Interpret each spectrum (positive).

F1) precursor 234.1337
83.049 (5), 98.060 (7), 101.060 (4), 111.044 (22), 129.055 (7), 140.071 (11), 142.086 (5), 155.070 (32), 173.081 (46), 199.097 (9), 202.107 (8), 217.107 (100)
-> The ion is C10H20NO5+. (p = 1.00). RT = 1.9 min.
Peaks: 83.049 C5H7O+ loss of C5H13NO4 | 101.060 C5H9O2+ loss of C5H11NO3 | 111.044 C6H7O2+ loss of C4H13NO3 | 129.055 C6H9O3+ loss of C4H11NO2 | 155.070 C8H11O3+ loss of C2H9NO2 | 173.081 C8H13O4+ loss of C2H7NO | 199.097 C10H15O4+ loss of H2O + NH3 | 202.107 C9H16NO4+ loss of CH4O | 217.107 C10H17O5+ loss of NH3

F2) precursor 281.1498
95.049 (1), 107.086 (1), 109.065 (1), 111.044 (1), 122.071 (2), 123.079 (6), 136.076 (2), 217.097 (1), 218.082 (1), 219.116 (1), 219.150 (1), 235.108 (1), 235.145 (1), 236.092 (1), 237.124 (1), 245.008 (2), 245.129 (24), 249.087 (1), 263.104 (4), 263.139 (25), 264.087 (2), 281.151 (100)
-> The ion is C14H21N2O4+. (p = 1.00). RT = 1.9 min.
Peaks: 95.049 C6H7O+ loss of C8H14N2O3 | 107.086 C8H11+ loss of C6H10N2O4 | 109.065 C7H9O+ loss of C7H12N2O3 | 111.044 C6H7O2+ loss of C8H14N2O2 | 136.076 C8H10NO+ loss of C6H11NO3 | 217.097 C12H13N2O2+ loss of C2H8O2 | 218.082 C12H12NO3+ loss of C2H9NO | 219.150 C13H19N2O+ loss of CH2O3 | 235.108 C12H15N2O3+ loss of C2H6O | 235.145 C13H19N2O2+ loss of CH2O2 | 236.092 C12H14NO4+ loss of C2H7N | 237.124 C12H17N2O3+ loss of C2H4O | 245.129 C14H17N2O2+ loss of 2 H2O | 263.139 C14H19N2O3+ loss of H2O | 281.151 precursor

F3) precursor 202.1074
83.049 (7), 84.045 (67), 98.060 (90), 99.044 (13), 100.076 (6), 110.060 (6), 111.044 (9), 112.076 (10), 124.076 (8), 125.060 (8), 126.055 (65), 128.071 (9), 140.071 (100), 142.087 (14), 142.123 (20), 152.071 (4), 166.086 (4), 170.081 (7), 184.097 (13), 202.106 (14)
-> The ion is C9H16NO4+. (p = 1.00). RT = 1.9 min.
Peaks: 83.049 C5H7O+ loss of C4H9NO3 | 84.045 C4H6NO+ loss of C5H10O3 | 98.060 C5H8NO+ loss of C4H8O3 | 99.044 C5H7O2+ loss of C4H9NO2 | 100.076 C5H10NO+ loss of C4H6O3 | 110.060 C6H8NO+ loss of C3H8O3 | 111.044 C6H7O2+ loss of C3H9NO2 | 112.076 C6H10NO+ loss of C3H6O3 | 124.076 C7H10NO+ loss of C2H6O3 | 125.060 C7H9O2+ loss of C2H7NO2 | 126.055 C6H8NO2+ loss of C3H8O2 | 128.071 C6H10NO2+ loss of C3H6O2 | 140.071 C7H10NO2+ loss of C2H6O2 | 142.087 C7H12NO2+ loss of C2H4O2 | 152.071 C8H10NO2+ loss of CH6O2 | 166.086 C9H12NO2+ loss of 2 H2O | 170.081 C8H12NO3+ loss of CH4O | 184.097 C9H14NO3+ loss of H2O | 202.106 precursor

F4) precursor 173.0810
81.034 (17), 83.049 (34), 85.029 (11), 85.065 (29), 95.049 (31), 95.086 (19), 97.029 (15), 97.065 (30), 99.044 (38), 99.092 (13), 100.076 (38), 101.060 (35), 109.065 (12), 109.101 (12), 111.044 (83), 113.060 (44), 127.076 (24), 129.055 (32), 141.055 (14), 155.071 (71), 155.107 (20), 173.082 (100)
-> The ion is C8H13O4+. May be an in-source fragment. (p = 0.99) May be an in-source fragment of F1. RT = 1.9 min.
Peaks: 81.034 C5H5O+ loss of C3H8O3 | 83.049 C5H7O+ loss of C3H6O3 | 85.029 C4H5O2+ loss of C4H8O2 | 85.065 C5H9O+ loss of C3H4O3 | 95.049 C6H7O+ loss of C2H6O3 | 95.086 C7H11+ loss of CH2O4 | 97.029 C5H5O2+ loss of C3H8O2 | 97.065 C6H9O+ loss of C2H4O3 | 99.044 C5H7O2+ loss of C3H6O2 | 101.060 C5H9O2+ loss of C3H4O2 | 109.065 C7H9O+ loss of CH2O2 + H2O | 111.044 C6H7O2+ loss of C2H6O2 | 113.060 C6H9O2+ loss of C2H4O2 | 127.076 C7H11O2+ loss of CH2O2 | 129.055 C6H9O3+ loss of C2H4O | 141.055 C7H9O3+ loss of CH4O | 155.071 C8H11O3+ loss of H2O | 173.082 precursor

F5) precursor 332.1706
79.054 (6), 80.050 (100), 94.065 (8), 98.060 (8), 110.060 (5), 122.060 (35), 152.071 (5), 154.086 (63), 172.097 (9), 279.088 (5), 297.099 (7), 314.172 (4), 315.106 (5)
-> Best ion formula, uncertain: C15H26NO7+. (p = 0.55). RT = 1.9 min.
Peaks: 79.054 C6H7+ | 80.050 C5H6N+ | 94.065 C6H8N+ | 98.060 C5H8NO+ | 110.060 C6H8NO+ | 122.060 C7H8NO+ | 152.071 C8H10NO2+ loss of C7H16O5 | 154.086 C8H12NO2+ loss of C7H14O5 | 172.097 C8H14NO3+ loss of C7H12O4

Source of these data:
MS platform: Q Exactive
Study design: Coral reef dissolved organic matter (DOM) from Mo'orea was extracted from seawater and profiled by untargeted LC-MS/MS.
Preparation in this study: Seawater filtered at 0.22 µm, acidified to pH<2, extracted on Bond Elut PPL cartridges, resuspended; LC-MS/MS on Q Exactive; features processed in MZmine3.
Run type: standard
Method: Q Exactive LC-MS/MS, PPL extract
Data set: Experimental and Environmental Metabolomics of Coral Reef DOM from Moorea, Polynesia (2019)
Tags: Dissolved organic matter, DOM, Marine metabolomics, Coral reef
